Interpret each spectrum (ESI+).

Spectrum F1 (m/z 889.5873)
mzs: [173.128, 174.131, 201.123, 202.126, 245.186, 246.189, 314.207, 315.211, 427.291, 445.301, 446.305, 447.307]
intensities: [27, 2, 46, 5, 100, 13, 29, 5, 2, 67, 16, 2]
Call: The ion is C42H81N8O12+. (p = 0.96). RT 5.7 min.
Peak assignments: 173.128 = C8H17N2O2+; 201.123 = C9H17N2O3+; 245.186 = C12H25N2O3+

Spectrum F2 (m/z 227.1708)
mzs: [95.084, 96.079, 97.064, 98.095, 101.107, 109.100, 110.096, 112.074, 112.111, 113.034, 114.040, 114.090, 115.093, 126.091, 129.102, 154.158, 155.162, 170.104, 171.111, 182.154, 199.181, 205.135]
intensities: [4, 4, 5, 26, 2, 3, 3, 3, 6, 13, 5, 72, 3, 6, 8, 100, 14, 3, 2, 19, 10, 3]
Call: The ion is C12H23N2O2+. (p = 1.00). RT 5.8 min.
Peak assignments: 95.084 = C7H11+ (C5H12N2O2 lost); 96.079 = C6H10N+ (C6H13NO2 lost); 97.064 = C6H9O+ (C6H14N2O lost); 98.095 = C6H12N+ (C6H11NO2 lost); 112.111 = C7H14N+ (C5H9NO2 lost); 113.034 = C4H5N2O2+ (C8H18 lost); 114.090 = C6H12NO+ (C6H11NO lost); 126.091 = C7H12NO+ (C5H11NO lost); 154.158 = C10H20N+ (C2H3NO2 lost); 182.154 = C11H20NO+ (CH3NO lost); 199.181 = C11H23N2O+ (CO lost)

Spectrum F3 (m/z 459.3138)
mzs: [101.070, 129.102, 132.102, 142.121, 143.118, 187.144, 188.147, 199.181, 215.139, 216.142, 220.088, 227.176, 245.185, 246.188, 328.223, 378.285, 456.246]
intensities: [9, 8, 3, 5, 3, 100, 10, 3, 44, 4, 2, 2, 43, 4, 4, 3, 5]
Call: Likely formula C22H42N4O6 ([M+H]+, ion C22H43N4O6+). (p = 0.95). RT 6.1 min.
Peak assignments: 101.070 = C4H9N2O+; 142.121 = C8H16NO+; 187.144 = C9H19N2O2+; 215.139 = C10H19N2O3+; 245.185 = C12H25N2O3+

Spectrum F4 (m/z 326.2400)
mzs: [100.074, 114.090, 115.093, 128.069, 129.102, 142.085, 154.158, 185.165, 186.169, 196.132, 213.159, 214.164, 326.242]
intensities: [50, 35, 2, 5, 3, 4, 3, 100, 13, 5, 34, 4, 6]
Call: The ion is C17H32N3O3+. May be an in-source fragment. (p = 0.93). RT 7.2 min.
Peak assignments: 100.074 = C5H10NO+; 114.090 = C6H12NO+; 128.069 = C6H10NO2+ (C11H22N2O lost); 142.085 = C7H12NO2+ (C10H20N2O lost); 185.165 = C10H21N2O+ (C7H11NO2 lost); 196.132 = C11H18NO2+ (C6H14N2O lost); 213.159 = C11H21N2O2+ (C6H11NO lost); 326.242 = C17H32N3O3+ precursor

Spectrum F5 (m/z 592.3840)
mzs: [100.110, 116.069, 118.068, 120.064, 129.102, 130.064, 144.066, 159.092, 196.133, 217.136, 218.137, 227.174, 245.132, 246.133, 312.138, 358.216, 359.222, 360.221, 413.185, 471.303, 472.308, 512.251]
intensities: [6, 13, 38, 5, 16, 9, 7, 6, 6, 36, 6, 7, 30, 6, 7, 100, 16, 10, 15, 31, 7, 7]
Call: Likely formula C31H53N5O4S ([M+H]+, ion C31H54N5O4S+). Likely class: Carboxylic acids and derivatives. (p = 0.94). RT 7.5 min.
Peak assignments: 100.110 = C6H14N+; 116.069 = C5H10NO2+; 118.068 = C5H12NS+; 120.064 = C4H10NO3+; 130.064 = C9H8N+; 144.066 = C6H10NO3+; 159.092 = C10H11N2+; 196.133 = C11H18NO2+; 217.136 = C10H21N2OS+; 227.174 = C12H23N2O2+
Ranked candidates for C31H53N5O4S [M+H]+: 10% CSCCC(C(=O)N(C)C(C(=O)N(C)C(C(=O)NCCc1ccccc1)C(C)C)C(C)C)N(C)C(=O)C(N)C(C)C; 90% other

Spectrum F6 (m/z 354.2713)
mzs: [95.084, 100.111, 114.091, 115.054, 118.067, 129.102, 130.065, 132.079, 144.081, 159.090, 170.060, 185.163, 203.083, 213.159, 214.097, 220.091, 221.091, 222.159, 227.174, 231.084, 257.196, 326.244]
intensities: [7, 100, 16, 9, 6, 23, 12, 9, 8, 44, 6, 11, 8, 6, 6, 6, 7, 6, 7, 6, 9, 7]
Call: The ion is C19H36N3O3+. May be an in-source fragment. (p = 0.91). RT 7.8 min.
Peak assignments: 95.084 = C7H11+; 100.111 = C6H14N+; 114.091 = C6H12NO+; 115.054 = C9H7+; 130.065 = C9H8N+; 132.079 = C9H10N+; 144.081 = C10H10N+; 159.090 = C10H11N2+ (C9H25NO3 lost); 170.060 = C11H8NO+ (C8H28N2O2 lost); 185.163 = C10H21N2O+ (C9H15NO2 lost); 213.159 = C11H21N2O2+ (C8H15NO lost); 222.159 = C12H20N3O+ (C7H16O2 lost); 227.174 = C12H23N2O2+ (C7H13NO lost); 326.244 = C17H32N3O3+ (C2H4 lost)

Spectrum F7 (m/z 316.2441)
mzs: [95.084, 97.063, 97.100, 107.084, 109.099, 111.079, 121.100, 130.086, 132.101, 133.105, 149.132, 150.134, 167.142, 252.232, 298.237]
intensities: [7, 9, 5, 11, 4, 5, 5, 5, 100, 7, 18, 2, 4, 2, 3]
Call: Precursor ion composition C17H34NO4+; no structure assigned. RT 9.0 min.
Peak assignments: 95.084 = C7H11+; 97.063 = C6H9O+; 97.100 = C7H13+; 107.084 = C8H11+; 111.079 = C7H11O+; 121.100 = C9H13+ (C8H21NO4 lost); 130.086 = C6H12NO2+ (C11H22O2 lost); 132.101 = C6H14NO2+ (C11H20O2 lost); 149.132 = C11H17+ (C6H17NO4 lost); 167.142 = C11H19O+ (C6H15NO3 lost)

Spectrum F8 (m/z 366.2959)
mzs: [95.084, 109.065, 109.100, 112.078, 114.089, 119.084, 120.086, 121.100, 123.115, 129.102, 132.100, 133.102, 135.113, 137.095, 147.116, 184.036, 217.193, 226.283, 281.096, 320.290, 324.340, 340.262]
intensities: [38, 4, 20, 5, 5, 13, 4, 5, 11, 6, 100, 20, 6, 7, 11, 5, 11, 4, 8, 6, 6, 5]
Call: Likely formula C22H39NO3 ([M+H]+, ion C22H40NO3+). (p = 0.92). RT 11.3 min.
Peak assignments: 95.084 = C7H11+; 109.065 = C7H9O+; 109.100 = C8H13+; 114.089 = C6H12NO+; 119.084 = C9H11+; 121.100 = C9H13+; 123.115 = C9H15+; 132.100 = C6H14NO2+; 137.095 = C9H13O+; 147.116 = C11H15+; 217.193 = C16H25+ (C6H15NO3 lost); 320.290 = C21H38NO+ (CH2O2 lost)

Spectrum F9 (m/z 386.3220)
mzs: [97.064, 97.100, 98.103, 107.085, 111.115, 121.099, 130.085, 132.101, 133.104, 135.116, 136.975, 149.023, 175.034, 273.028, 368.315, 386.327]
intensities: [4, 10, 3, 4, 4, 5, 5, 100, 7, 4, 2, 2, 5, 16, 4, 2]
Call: The ion is C22H44NO4+. (p = 0.95). RT 12.1 min.
Peak assignments: 97.100 = C7H13+; 111.115 = C8H15+; 121.099 = C9H13+; 130.085 = C6H12NO2+; 132.101 = C6H14NO2+; 386.327 = C22H44NO4+ precursor

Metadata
Source: Photorhabdus or Xenorhabdus
Acquired on: impact
Study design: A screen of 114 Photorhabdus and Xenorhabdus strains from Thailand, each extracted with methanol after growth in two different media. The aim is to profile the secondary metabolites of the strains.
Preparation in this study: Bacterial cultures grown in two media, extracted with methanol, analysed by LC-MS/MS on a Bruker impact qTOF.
Extract: methanol
Material: bacterial culture extract
Method: Bruker impact qTOF LC-MS/MS
Dataset: PhotoXeno Thai screen
MassIVE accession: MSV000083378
